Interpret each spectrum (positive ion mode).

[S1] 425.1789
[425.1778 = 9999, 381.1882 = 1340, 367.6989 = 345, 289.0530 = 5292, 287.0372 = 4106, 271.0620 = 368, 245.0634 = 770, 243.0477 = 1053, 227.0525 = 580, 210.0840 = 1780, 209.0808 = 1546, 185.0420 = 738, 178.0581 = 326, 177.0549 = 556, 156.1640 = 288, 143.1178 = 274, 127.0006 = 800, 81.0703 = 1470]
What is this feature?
Main product ions: 381.1882 C18H30NaO7+, 289.0530 C9H14NaO9+, 287.0372 C9H12NaO9+, 243.0477 C8H12NaO7+, 209.0808 C11H13O4+, 81.0703 C6H9+. Likely formula C19H30O9 ([M+Na]+, ion C19H30NaO9+). Confidence 0.97. RT = 263 s.
Ranked candidates for C19H30O9 [M+Na]+: C=CC(C)(CCC=C(C)C)OC1OC(COC(=O)CC(=O)O)C(O)C(O)C1O (0.30); CC(C)=CCCC(C)=CCOC1OC(COC(=O)CC(=O)O)C(O)C(O)C1O (0.27); none of these (0.43)

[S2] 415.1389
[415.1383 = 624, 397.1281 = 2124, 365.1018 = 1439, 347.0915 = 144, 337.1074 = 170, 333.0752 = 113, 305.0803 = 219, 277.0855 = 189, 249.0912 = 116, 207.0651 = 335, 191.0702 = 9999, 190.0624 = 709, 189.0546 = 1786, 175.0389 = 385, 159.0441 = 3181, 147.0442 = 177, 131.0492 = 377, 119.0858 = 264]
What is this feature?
Fragment formulas: 191.0702 C11H11O3+, 159.0441 C10H7O2+. The ion is C22H23O8+. Confidence 1.00. RT = 270 s

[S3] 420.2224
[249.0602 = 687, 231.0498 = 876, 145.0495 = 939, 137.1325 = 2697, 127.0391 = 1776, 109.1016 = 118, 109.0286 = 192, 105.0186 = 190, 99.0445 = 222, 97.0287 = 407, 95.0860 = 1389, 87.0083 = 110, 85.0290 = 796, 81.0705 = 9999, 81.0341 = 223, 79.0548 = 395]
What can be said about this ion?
Fragments: 137.1325 C10H17+, 127.0391 C6H7O3+, 95.0860 C7H11+, 81.0705 C6H9+. Likely formula C19H30O9 ([M+NH4]+, ion C19H34NO9+). Confidence 0.98. RT = 261 s.
Ranked candidates for C19H30O9 [M+NH4]+: C=CC(C)(CCC=C(C)C)OC1OC(COC(=O)CC(=O)O)C(O)C(O)C1O (0.44); CC(C)=CCCC(C)=CCOC1OC(COC(=O)CC(=O)O)C(O)C(O)C1O (0.33); none of these (0.23)

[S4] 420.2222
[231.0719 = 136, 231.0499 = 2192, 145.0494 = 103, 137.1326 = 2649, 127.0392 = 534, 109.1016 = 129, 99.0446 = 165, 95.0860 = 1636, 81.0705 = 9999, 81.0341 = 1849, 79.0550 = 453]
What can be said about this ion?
Assigned ions: 231.0499 C9H11O7+, 137.1326 C10H17+, 127.0392 C6H7O3+, 95.0860 C7H11+, 81.0705 C6H9+, 81.0341 C5H5O+. Likely formula C19H30O9 ([M+NH4]+, ion C19H34NO9+). Confidence 0.95. RT = 268 s.
Ranked candidates for C19H30O9 [M+NH4]+: C=CC(C)(CCC=C(C)C)OC1OC(COC(=O)CC(=O)O)C(O)C(O)C1O (0.44); CC(C)=CCCC(C)=CCOC1OC(COC(=O)CC(=O)O)C(O)C(O)C1O (0.33); none of these (0.23)

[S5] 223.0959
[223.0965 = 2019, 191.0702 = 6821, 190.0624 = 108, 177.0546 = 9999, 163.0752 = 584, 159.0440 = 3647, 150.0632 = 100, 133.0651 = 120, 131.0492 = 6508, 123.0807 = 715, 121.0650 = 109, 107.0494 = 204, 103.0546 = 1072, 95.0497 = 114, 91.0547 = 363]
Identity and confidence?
Peaks explained: 191.0702 C11H11O3+, 177.0546 C10H9O3+, 159.0440 C10H7O2+, 131.0492 C9H7O+, 123.0807 C8H11O+, 103.0546 C8H7+. Likely formula C12H14O4 ([M+H]+, ion C12H15O4+). Confidence 0.91. RT = 261 s.
Ranked candidates for C12H14O4 [M+H]+: dimethyl 2-benzylpropanedioate, COC(=O)C(Cc1ccccc1)C(=O)OC (0.06); dimethyl 3,3a,6,6a-tetrahydropentalene-1,4-dicarboxylate, COC(=O)C1=CCC2C(C(=O)OC)=CCC12 (0.04); none of these (0.90)

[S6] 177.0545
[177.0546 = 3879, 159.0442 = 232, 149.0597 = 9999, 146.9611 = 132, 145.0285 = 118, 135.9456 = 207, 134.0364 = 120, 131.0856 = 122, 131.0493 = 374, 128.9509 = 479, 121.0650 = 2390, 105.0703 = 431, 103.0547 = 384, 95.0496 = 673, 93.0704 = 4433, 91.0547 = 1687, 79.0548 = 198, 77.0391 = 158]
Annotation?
Fragments: 149.0597 C9H9O2+, 93.0704 C7H9+. The ion is C10H9O3+. Class: Benzofurans. Confidence 1.00. RT = 273 s

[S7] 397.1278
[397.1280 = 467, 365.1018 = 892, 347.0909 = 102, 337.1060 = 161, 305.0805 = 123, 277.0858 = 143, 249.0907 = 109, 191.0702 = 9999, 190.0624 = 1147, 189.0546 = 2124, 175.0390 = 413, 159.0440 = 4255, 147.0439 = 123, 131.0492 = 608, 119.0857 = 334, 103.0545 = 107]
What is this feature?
The ion is C22H21O7+. Confidence 0.99. RT = 261 s

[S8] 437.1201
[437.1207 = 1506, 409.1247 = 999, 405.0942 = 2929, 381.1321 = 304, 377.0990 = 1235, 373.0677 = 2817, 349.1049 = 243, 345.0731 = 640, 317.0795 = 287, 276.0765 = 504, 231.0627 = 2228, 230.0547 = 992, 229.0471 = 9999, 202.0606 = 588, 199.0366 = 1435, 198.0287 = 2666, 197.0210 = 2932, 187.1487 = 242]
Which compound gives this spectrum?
Fragments: 229.0471 C11H10NaO4+, 197.0210 C10H6NaO3+. Likely formula C22H22O8 ([M+Na]+, ion C22H22NaO8+). Confidence 0.92. RT = 260 s

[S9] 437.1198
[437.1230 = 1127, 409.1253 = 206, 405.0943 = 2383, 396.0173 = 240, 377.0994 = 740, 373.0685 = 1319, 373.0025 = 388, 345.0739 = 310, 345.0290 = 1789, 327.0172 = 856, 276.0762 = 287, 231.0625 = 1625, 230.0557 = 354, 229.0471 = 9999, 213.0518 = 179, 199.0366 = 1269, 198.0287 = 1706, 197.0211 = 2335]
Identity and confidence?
Fragments: 405.0943 C21H18NaO7+, 229.0471 C11H10NaO4+. Likely formula C22H22O8 ([M+Na]+, ion C22H22NaO8+). Confidence 0.91. RT = 266 s

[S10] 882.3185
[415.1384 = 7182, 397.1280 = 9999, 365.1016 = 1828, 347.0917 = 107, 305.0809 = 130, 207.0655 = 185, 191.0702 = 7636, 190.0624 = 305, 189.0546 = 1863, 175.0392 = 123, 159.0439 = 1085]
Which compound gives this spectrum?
Unassigned. RT = 265 s

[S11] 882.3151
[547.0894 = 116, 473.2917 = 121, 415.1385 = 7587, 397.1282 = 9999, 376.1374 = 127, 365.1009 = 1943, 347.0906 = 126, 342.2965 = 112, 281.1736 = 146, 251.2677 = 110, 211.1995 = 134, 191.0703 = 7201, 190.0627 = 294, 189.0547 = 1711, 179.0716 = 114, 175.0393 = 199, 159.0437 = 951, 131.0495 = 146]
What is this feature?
Not annotated. RT = 266 s

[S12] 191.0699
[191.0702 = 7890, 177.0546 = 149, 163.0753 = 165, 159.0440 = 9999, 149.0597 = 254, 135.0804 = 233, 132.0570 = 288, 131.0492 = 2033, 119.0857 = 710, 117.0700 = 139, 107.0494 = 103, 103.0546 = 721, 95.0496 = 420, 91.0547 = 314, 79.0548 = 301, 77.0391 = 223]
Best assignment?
Peaks explained: 159.0440 C10H7O2+, 131.0492 C9H7O+. The ion is C11H11O3+. Confidence 1.00. RT = 264 s

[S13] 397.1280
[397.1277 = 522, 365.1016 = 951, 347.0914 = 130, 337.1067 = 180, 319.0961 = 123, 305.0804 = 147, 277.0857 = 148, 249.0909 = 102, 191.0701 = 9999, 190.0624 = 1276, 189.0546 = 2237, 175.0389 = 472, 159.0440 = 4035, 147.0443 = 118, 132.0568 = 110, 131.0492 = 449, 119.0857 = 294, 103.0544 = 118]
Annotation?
Fragment formulas: 191.0701 C11H11O3+, 159.0440 C10H7O2+. The ion is C22H21O7+. Confidence 0.99. RT = 272 s

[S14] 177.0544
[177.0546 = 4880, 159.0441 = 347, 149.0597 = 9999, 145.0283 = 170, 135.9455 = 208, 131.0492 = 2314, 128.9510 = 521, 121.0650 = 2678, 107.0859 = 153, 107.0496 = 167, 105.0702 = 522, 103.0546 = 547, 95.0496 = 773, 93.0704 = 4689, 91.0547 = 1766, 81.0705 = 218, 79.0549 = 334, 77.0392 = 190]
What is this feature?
Main product ions: 149.0597 C9H9O2+, 131.0492 C9H7O+, 121.0650 C8H9O+, 93.0704 C7H9+. The ion is C10H9O3+. Class: Benzofurans. Confidence 1.00. RT = 267 s

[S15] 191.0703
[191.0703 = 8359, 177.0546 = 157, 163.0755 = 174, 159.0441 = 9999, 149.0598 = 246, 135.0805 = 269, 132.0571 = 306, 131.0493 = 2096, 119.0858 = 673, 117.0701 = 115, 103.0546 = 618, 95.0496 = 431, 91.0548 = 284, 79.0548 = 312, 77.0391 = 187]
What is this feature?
Peaks explained: 159.0441 C10H7O2+, 131.0493 C9H7O+. The ion is C11H11O3+. Confidence 1.00. RT = 270 s

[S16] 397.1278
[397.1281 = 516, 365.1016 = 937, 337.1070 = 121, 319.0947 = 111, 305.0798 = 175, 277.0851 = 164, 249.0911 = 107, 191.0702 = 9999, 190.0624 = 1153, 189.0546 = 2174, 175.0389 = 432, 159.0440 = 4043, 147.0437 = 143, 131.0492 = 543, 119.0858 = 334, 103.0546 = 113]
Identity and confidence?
Fragment formulas: 365.1016 C21H17O6+, 191.0702 C11H11O3+, 189.0546 C11H9O3+, 159.0440 C10H7O2+. The ion is C22H21O7+. Confidence 0.99. RT = 267 s

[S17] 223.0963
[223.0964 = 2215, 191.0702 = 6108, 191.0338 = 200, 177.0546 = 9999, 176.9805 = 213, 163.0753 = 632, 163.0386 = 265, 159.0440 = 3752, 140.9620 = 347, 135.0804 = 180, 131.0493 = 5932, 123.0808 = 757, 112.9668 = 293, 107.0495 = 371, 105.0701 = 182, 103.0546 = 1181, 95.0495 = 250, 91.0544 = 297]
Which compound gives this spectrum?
Fragments: 191.0702 C11H11O3+, 177.0546 C10H9O3+. Likely formula C12H14O4 ([M+H]+, ion C12H15O4+). Confidence 0.91. RT = 273 s.
Ranked candidates for C12H14O4 [M+H]+: dimethyl 2-benzylpropanedioate, COC(=O)C(Cc1ccccc1)C(=O)OC (0.06); dimethyl 3,3a,6,6a-tetrahydropentalene-1,4-dicarboxylate, COC(=O)C1=CCC2C(C(=O)OC)=CCC12 (0.04); none of these (0.90)

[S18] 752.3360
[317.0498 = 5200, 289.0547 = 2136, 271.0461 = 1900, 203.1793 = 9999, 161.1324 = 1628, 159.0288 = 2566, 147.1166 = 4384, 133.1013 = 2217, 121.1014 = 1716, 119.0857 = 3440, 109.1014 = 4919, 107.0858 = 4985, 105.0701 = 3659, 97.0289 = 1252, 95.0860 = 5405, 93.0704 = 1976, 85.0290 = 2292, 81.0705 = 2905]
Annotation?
Main product ions: 317.0498 C12H13O10+, 203.1793 C15H23+, 147.1166 C11H15+, 109.1014 C8H13+, 107.0858 C8H11+, 95.0860 C7H11+. Likely formula C33H50O18 ([M+NH4]+, ion C33H54NO18+). Class: Prenol lipids. Confidence 0.91. RT = 265 s

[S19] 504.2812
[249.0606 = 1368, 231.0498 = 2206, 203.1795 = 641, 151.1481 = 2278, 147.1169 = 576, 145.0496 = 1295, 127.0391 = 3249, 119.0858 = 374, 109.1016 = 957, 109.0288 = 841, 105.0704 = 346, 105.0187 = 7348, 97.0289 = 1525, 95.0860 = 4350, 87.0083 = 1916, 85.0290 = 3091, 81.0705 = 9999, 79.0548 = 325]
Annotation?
Assigned ions: 127.0391 C6H7O3+, 105.0187 C3H5O4+, 95.0860 C7H11+, 81.0705 C6H9+. Likely formula C24H38O10 ([M+NH4]+, ion C24H42NO10+). Confidence 0.99. RT = 271 s

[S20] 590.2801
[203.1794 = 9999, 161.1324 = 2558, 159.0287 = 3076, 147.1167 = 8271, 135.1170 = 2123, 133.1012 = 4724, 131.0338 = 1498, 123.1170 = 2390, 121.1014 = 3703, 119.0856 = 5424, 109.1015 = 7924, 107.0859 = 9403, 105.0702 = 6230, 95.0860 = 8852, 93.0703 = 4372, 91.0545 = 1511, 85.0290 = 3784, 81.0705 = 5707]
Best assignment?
Main product ions: 203.1794 C15H23+, 147.1167 C11H15+, 107.0859 C8H11+, 95.0860 C7H11+. Likely formula C27H40O13 ([M+NH4]+, ion C27H44NO13+). Confidence 0.97. RT = 264 s

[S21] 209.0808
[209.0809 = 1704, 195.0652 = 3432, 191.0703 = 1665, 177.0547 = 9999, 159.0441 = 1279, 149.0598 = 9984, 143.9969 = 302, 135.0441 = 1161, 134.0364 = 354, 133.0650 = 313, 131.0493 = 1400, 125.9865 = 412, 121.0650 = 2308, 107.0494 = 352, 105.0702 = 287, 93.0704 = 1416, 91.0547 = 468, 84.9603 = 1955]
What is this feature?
Fragments: 195.0652 C10H11O4+, 191.0703 C11H11O3+, 177.0547 C10H9O3+, 149.0598 C9H9O2+, 121.0650 C8H9O+, 93.0704 C7H9+. The ion is C11H13O4+. Confidence 1.00. RT = 269 s

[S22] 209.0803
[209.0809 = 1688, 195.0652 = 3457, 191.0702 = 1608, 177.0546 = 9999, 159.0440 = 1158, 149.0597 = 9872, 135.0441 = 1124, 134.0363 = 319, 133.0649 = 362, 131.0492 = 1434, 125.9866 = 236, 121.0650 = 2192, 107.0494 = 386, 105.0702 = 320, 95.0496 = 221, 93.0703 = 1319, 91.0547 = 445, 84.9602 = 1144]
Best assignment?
Main product ions: 177.0546 C10H9O3+, 149.0597 C9H9O2+. The ion is C11H13O4+. Confidence 1.00. RT = 264 s

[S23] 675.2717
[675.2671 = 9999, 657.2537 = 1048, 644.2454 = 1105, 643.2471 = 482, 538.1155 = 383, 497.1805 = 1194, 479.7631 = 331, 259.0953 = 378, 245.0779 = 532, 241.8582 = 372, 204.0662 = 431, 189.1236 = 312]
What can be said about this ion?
Not annotated. RT = 270 s

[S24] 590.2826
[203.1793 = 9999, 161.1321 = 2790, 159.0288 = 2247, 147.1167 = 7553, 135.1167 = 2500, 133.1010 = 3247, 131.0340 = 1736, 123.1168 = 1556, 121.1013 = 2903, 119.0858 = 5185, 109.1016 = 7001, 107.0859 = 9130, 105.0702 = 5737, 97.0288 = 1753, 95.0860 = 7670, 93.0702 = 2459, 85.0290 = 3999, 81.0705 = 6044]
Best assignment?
Fragments: 203.1793 C15H23+, 107.0859 C8H11+. Likely formula C27H40O13 ([M+NH4]+, ion C27H44NO13+). Confidence 0.97. RT = 262 s

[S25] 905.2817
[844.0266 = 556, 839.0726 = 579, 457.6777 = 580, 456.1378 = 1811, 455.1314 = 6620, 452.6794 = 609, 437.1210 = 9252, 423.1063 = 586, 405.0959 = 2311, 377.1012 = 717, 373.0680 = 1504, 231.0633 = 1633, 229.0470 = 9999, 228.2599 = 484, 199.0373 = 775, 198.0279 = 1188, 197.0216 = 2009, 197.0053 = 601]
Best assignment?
Unknown. RT = 263 s

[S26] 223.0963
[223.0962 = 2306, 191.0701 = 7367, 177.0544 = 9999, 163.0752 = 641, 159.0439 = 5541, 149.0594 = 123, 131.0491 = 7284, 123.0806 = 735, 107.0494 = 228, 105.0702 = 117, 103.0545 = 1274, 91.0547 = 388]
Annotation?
Fragment formulas: 191.0701 C11H11O3+, 177.0544 C10H9O3+, 159.0439 C10H7O2+, 131.0491 C9H7O+. Likely formula C12H14O4 ([M+H]+, ion C12H15O4+). Confidence 0.91. RT = 267 s.
Ranked candidates for C12H14O4 [M+H]+: dimethyl 2-benzylpropanedioate, COC(=O)C(Cc1ccccc1)C(=O)OC (0.06); dimethyl 3,3a,6,6a-tetrahydropentalene-1,4-dicarboxylate, COC(=O)C1=CCC2C(C(=O)OC)=CCC12 (0.04); none of these (0.90)

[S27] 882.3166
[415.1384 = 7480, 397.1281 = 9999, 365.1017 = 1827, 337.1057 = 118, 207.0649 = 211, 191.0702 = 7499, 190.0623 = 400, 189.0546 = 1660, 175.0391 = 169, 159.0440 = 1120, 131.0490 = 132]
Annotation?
No annotation. RT = 260 s

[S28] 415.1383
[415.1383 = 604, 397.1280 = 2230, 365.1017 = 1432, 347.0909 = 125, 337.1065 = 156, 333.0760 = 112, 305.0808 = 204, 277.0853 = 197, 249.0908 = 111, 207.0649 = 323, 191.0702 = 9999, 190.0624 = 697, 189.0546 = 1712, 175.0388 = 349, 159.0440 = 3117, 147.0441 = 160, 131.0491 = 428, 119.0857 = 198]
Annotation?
The ion is C22H23O8+. Confidence 1.00. RT = 259 s

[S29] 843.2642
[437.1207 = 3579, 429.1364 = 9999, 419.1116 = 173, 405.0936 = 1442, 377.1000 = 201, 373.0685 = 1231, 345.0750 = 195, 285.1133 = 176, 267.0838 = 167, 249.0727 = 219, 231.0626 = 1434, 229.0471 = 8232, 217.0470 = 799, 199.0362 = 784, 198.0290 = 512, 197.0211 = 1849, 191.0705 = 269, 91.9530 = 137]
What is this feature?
Not annotated. RT = 265 s

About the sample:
Species: Stachytarpheta cayennensis
Instrument: Q Exactive
Method: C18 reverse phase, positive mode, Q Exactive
Extract: methanol-water (4:1)
Latitude and longitude as deposited: 21.62 N, 158.02 W
Material: plant
Dataset: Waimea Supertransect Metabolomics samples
